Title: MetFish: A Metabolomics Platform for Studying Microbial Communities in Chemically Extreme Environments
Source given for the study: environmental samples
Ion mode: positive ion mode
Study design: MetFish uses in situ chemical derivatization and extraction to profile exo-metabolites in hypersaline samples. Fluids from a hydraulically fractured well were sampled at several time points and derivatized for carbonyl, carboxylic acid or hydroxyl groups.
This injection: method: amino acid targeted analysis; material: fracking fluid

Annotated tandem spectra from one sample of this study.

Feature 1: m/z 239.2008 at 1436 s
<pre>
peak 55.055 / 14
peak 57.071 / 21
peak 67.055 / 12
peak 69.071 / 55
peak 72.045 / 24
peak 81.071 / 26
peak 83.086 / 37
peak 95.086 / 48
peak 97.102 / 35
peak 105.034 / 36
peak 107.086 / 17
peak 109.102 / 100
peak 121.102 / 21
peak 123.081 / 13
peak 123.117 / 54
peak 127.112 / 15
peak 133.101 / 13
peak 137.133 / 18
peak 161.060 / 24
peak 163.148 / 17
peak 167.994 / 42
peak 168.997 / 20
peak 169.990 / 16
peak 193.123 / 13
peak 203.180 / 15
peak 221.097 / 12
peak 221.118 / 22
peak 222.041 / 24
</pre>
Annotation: Fragment formulas: 123.117 C9H15+, 109.102 C8H13+, 97.102 C7H13+, 95.086 C7H11+, 83.086 C6H11+, 69.071 C5H9+. The ion is C15H27O2+. Confidence 1.00.
Candidates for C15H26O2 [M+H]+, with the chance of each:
8,12-dimethyltrideca-7,11-dienoic acid, CC(C)=CCCC(C)=CCCCCCC(=O)O, p=13%
6,10-dimethylundeca-5,9-dien-2-yl acetate, CC(=O)OC(C)CCC=C(C)CCC=C(C)C, p=5%
methyl (6E)-7,11-dimethyldodeca-6,10-dienoate, COC(=O)CCCCC=C(C)CCC=C(C)C, p=5%
not listed, p=77%

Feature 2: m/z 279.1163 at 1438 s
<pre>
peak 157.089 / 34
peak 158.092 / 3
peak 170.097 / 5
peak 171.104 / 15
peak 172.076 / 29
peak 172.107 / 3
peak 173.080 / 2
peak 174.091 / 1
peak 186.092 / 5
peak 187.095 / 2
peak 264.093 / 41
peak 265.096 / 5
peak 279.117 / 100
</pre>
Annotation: Fragment formulas: 186.092 C12H12NO+, 172.076 C11H10NO+. The ion is C14H19N2O2S+. Confidence 0.98.

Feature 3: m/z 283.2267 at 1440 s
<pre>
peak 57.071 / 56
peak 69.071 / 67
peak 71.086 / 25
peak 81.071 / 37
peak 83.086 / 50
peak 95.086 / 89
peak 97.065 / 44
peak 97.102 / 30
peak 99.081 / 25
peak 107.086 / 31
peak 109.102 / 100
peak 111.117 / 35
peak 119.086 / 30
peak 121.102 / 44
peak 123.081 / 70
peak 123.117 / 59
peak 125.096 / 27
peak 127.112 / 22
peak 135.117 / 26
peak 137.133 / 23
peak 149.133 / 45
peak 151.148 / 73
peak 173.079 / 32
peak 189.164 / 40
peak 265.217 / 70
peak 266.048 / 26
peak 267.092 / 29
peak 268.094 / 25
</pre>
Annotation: Assigned ions: 109.102 C8H13+, 95.086 C7H11+. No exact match. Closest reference: FA 16:1 ([M+H-H2O]+ 237.2213), shifted by +46.0055 (+CH2O2). Ion formula C17H31O3+. The scaffold is a hypothesis.

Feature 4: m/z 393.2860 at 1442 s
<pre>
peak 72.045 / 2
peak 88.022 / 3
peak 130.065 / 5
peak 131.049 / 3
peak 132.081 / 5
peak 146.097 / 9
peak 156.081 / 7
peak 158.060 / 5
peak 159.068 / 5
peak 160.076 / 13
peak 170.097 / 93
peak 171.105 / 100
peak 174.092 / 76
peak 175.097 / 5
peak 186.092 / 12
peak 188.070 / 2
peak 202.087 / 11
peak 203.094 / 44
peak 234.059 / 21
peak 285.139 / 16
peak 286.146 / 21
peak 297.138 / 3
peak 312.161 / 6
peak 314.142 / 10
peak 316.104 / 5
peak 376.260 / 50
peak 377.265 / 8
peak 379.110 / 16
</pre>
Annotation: Ion formula probably C21H37N4O3+. This ion alone may not settle the call. Confidence 0.63.

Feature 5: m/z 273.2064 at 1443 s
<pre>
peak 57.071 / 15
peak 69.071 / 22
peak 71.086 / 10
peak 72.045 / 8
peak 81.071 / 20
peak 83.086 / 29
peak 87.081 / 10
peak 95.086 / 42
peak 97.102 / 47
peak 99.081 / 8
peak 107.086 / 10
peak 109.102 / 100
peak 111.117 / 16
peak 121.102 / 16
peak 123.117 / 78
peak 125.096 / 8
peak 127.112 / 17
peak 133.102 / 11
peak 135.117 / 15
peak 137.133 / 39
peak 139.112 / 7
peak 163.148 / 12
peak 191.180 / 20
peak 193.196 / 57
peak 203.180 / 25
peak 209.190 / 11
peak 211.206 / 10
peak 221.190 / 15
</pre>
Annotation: Assigned ions: 193.196 C14H25+, 123.117 C9H15+, 109.102 C8H13+, 97.102 C7H13+. C15H29O4+; most likely C15H28O4 as [M+H]+. No structure assigned. Confidence 0.85.
